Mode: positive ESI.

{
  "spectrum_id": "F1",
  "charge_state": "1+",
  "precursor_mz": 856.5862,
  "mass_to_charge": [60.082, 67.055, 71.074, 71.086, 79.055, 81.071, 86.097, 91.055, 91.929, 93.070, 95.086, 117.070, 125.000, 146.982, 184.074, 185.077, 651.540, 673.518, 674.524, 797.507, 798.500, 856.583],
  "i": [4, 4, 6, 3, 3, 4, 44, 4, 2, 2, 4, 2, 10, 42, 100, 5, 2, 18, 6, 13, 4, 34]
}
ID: Composition C48H84NNaO8P+; not identified further. Elutes at 12.8 min.
Fragment ions: m/z 81.071 C6H9+ | m/z 86.097 C5H12N+ | m/z 91.055 C7H7+ | m/z 146.982 C2H5NaO4P+ | m/z 856.583 precursor

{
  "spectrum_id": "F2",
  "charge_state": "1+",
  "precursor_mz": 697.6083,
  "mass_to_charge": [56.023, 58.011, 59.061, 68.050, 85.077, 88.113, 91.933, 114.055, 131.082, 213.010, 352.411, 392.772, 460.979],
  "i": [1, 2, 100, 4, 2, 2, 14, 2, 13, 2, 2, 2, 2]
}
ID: Composition C41H81N2O6+; not identified further. Another ion of the same compound would help confirm this. Elutes at 13.2 min.
Fragment ions: m/z 59.061 C2H7N2+ | m/z 68.050 C4H6N+ | m/z 131.082 C5H11N2O2+

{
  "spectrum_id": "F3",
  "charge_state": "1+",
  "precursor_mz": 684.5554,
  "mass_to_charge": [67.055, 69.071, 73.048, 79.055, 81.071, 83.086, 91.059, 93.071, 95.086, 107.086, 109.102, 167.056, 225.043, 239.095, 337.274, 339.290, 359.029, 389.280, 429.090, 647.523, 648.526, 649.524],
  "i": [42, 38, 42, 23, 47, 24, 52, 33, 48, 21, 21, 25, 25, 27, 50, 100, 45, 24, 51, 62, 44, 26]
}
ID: Composition C43H74NO5+; not identified further. Elutes at 13.3 min.
Fragment ions: m/z 67.055 C5H7+ | m/z 69.071 C5H9+ | m/z 79.055 C6H7+ | m/z 81.071 C6H9+ | m/z 83.086 C6H11+ | m/z 93.071 C7H9+ | m/z 95.086 C7H11+ | m/z 107.086 C8H11+ | m/z 109.102 C8H13+ | m/z 337.274 C21H37O3+ | m/z 339.290 C21H39O3+ | m/z 649.524 C43H69O4+ (loss of H2O + NH3)

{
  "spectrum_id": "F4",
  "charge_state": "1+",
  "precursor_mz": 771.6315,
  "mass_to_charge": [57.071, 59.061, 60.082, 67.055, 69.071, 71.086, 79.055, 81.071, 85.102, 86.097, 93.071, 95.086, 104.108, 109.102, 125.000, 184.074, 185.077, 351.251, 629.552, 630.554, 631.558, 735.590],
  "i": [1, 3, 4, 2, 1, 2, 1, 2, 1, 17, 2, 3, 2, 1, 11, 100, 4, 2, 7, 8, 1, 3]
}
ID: Lipid SM 39:2;O2 (C44H87N2O6P, [M+H]+); chains and positions are not fixed. Elutes at 13.3 min.
Fragment ions: m/z 86.097 C5H12N+ | m/z 125.000 C2H6O4P+ | m/z 184.074 C5H15NO4P+

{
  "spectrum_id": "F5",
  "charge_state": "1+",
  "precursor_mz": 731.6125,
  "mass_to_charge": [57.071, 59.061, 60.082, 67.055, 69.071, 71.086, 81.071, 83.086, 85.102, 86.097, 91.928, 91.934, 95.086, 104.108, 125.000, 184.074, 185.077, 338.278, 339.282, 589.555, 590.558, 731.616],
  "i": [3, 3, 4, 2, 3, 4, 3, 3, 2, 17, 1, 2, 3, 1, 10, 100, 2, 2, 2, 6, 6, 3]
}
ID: Composition C41H84N2O6P+; not identified further. Elutes at 13.5 min.
Fragment ions: m/z 60.082 C3H10N+ | m/z 71.086 C5H11+ | m/z 86.097 C5H12N+ | m/z 184.074 C5H15NO4P+ | m/z 731.616 precursor

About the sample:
Organism or sample type: Homo sapiens
Instrument: Q-Exactive
Preparation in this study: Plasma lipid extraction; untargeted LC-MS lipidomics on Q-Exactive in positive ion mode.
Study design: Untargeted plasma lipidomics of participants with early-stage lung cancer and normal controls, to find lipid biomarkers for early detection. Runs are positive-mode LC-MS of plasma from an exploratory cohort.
Clinical group: normal control
Material: plasma
Method: positive mode LC-MS, Q-Exactive
Data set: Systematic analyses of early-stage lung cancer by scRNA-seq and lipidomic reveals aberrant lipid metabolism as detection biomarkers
